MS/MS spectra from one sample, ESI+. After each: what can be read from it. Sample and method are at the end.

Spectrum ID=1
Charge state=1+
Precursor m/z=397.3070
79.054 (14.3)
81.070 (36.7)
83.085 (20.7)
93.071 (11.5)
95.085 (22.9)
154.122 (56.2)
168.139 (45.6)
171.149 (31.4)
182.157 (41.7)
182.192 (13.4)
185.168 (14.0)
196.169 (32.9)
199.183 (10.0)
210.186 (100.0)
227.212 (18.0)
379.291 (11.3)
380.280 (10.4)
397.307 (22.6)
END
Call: The ion is C22H41N2O4+. Retention time: 175 s.
Peaks:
  397.307 precursor
  380.280 C22H38NO4+ (NH3 lost)
  227.212 C13H27N2O+
  210.186 C13H24NO+
  196.169 C12H22NO+
  171.149 C9H19N2O+
  168.139 C10H18NO+
  154.122 C9H16NO+
  95.085 C7H11+
  93.071 C7H9+
  83.085 C6H11+
  81.070 C6H9+
  79.054 C6H7+

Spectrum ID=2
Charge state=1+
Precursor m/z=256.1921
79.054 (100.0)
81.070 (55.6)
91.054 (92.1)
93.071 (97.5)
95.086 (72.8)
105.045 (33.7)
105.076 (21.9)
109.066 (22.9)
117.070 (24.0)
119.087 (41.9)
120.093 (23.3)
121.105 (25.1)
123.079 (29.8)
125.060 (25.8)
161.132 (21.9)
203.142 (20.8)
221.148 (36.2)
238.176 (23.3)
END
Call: The ion is C14H26NO3+. Retention time: 175 s.
Peaks:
  203.142 C14H19O+ (2 H2O + NH3 lost)
  161.132 C12H17+ (C2H9NO3 lost)
  125.060 C7H9O2+
  120.093 C9H12+•
  117.070 C9H9+
  95.086 C7H11+
  93.071 C7H9+
  91.054 C7H7+
  81.070 C6H9+
  79.054 C6H7+

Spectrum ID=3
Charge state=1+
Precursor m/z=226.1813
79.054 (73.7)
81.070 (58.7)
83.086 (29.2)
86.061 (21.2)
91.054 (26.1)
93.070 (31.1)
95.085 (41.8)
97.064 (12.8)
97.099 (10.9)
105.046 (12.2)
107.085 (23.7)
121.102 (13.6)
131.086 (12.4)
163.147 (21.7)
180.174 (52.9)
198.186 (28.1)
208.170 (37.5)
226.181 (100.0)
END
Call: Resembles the [M+H-H2O]+ spectrum of Brassylic acid (O=C(O)CCCCCCCCCCCC(=O)O, m/z 227.1642); the precursor differs by +HN -O. Ion formula C13H24NO2+. The scaffold is a hypothesis. Retention time: 173 s.
Peaks:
  226.181 precursor
  208.170 C13H22NO+ (H2O lost)
  180.174 C12H22N+ (CH2O2 lost)
  163.147 C12H19+ (CH5NO2 lost)
  131.086 C10H11+ (C3H13NO2 lost)
  121.102 C9H13+
  107.085 C8H11+
  97.064 C6H9O+
  95.085 C7H11+
  93.070 C7H9+
  91.054 C7H7+
  83.086 C6H11+
  81.070 C6H9+
  79.054 C6H7+

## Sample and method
Acquired on: maXis
Method: aqueous extract
Run type: pooled QC
Data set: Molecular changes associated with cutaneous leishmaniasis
